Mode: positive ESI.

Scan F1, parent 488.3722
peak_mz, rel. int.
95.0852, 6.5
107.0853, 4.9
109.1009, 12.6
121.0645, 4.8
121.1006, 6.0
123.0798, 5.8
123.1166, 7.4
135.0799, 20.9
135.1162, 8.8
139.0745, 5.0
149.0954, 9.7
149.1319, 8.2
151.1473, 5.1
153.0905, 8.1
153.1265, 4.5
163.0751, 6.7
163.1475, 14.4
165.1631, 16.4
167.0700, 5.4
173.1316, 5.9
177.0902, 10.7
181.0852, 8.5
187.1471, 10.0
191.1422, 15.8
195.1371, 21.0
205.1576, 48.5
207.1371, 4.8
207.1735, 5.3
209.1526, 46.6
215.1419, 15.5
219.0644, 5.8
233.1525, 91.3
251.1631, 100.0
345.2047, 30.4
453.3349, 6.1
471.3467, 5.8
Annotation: The ion is C30H50NO4+. (p = 0.99). It comes off at 35.2 min.

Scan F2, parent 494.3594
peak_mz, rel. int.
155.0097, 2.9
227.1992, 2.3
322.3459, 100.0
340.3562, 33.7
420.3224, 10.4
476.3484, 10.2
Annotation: Lipid LPE O-20:1 (C25H52NO6P, [M+H]+); chains and positions are not fixed. (p = 0.91). It comes off at 35.3 min.

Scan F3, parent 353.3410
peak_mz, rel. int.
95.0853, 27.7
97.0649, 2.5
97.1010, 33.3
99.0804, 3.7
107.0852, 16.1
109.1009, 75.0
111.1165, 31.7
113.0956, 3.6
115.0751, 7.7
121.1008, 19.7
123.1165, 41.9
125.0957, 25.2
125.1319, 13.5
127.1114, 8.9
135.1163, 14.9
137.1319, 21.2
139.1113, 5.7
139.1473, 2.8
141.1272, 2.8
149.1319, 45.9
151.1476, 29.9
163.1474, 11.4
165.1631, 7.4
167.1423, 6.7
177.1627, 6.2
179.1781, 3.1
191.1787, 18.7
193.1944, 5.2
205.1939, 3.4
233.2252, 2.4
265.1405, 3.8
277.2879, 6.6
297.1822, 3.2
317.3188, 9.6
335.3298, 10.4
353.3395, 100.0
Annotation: C23H45O2+; most likely C23H44O2 as [M+H]+. No structure assigned. (p = 0.92). It comes off at 35.4 min.

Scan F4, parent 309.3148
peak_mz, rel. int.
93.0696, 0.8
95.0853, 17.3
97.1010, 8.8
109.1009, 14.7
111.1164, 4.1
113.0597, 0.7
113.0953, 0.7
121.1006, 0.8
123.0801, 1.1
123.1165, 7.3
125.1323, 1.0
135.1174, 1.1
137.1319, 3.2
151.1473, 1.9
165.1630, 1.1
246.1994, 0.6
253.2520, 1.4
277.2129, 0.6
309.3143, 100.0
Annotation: Assigned ions: 109.1009 C8H13+, 97.1010 C7H13+, 95.0853 C7H11+. The ion is C21H41O+. (p = 0.99). It comes off at 35.4 min.

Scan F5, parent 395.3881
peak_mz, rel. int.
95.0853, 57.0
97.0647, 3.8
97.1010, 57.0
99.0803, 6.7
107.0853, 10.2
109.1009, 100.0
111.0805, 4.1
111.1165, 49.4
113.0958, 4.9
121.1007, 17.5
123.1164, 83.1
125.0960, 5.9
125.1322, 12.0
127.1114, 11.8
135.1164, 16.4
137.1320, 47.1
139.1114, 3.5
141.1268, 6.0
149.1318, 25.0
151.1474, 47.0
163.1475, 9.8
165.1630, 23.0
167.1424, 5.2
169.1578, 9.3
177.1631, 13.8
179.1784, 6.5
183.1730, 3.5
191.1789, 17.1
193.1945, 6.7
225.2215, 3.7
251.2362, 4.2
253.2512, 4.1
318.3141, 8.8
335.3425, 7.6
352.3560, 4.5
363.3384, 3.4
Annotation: Main product ions: 137.1320 C10H17+, 123.1164 C9H15+, 111.1165 C8H15+, 109.1009 C8H13+, 97.1010 C7H13+, 95.0853 C7H11+. C26H51O2+; most likely C26H50O2 as [M+H]+. No structure assigned. (p = 0.80). It comes off at 36.2 min.

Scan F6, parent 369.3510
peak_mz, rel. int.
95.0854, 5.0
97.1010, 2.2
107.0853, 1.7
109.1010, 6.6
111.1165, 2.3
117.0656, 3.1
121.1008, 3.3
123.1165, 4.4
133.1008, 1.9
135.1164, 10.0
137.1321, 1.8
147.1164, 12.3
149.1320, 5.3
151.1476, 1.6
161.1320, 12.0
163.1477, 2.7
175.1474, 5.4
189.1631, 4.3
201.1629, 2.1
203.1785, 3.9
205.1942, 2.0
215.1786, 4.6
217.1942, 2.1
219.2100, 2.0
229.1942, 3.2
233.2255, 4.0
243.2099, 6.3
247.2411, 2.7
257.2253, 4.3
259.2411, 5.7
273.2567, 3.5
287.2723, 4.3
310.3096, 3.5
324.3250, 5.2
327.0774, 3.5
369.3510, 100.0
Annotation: Fragments: 259.2411 C19H31+, 243.2099 C18H27+, 161.1320 C12H17+, 147.1164 C11H15+, 135.1164 C10H15+, 109.1010 C8H13+. The ion is C27H45+. (p = 1.00). It comes off at 37.1 min.

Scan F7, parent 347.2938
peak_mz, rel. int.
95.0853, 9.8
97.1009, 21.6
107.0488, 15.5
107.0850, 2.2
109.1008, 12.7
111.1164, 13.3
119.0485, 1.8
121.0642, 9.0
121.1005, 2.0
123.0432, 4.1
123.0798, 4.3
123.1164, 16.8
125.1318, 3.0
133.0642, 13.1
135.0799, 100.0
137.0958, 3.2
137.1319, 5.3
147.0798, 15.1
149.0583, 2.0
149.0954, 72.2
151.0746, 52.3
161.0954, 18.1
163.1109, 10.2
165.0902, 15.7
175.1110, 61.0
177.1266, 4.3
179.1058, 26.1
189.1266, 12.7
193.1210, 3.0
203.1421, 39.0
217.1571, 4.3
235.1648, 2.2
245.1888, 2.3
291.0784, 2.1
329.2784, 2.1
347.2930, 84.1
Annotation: The ion is C23H39O2+. (p = 0.93). It comes off at 37.2 min.

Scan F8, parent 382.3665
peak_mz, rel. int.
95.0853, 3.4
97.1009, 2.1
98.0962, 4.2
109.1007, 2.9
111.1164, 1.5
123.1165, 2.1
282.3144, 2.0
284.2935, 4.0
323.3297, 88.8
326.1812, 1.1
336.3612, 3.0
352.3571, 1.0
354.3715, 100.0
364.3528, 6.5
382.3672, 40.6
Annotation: Peaks explained: 354.3715 C23H48NO+, 323.3297 C22H43O+, 98.0962 C6H12N+. C24H48NO2+; most likely C24H47NO2 as [M+H]+. No structure assigned. (p = 0.76). It comes off at 37.4 min.

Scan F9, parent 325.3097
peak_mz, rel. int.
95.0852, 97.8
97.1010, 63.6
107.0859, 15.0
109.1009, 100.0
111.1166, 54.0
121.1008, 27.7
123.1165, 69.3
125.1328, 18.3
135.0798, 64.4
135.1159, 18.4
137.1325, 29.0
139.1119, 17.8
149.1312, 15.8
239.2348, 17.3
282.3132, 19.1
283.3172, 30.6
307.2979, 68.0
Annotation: Best ion formula, uncertain: C21H41O2+. (p = 0.83). It comes off at 37.5 min.

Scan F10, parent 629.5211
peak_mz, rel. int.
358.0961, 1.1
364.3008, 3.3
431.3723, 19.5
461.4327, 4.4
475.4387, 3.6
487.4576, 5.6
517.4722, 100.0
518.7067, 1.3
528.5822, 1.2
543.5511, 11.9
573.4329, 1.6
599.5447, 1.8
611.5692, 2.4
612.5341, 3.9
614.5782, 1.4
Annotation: Unassigned. It comes off at 38.2 min.

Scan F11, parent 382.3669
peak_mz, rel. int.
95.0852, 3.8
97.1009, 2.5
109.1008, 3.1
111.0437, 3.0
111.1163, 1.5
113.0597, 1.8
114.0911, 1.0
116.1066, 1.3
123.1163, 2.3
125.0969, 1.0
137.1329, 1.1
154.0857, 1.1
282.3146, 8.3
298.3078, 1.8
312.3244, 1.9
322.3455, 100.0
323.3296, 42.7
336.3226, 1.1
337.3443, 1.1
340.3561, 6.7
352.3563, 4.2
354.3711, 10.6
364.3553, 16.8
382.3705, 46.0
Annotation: Peaks explained: 364.3553 C24H46NO+, 354.3711 C23H48NO+, 340.3561 C22H46NO+, 323.3296 C22H43O+, 322.3455 C22H44N+, 282.3146 C19H40N+. C24H48NO2+; most likely C24H47NO2 as [M+H]+. No structure assigned. (p = 0.94). It comes off at 38.5 min.

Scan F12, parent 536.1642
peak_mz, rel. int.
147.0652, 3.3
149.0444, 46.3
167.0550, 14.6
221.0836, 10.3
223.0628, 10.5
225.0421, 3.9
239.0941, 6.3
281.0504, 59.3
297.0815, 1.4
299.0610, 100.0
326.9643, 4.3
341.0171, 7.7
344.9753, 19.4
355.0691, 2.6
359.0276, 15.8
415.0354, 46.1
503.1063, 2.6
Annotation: Not annotated. It comes off at 39.3 min.

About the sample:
Organism: Homo sapiens
Instrument: LTQ Orbitrap Velos
Preparation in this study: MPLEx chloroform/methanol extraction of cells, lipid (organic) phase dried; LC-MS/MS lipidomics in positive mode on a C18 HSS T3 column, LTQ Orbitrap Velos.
Sample metadata: method: lipidomics LC-MS/MS, HSST3 column, positive mode; time: 0 h; treatment: mock infection (control); material: primary lung fibroblasts
Project: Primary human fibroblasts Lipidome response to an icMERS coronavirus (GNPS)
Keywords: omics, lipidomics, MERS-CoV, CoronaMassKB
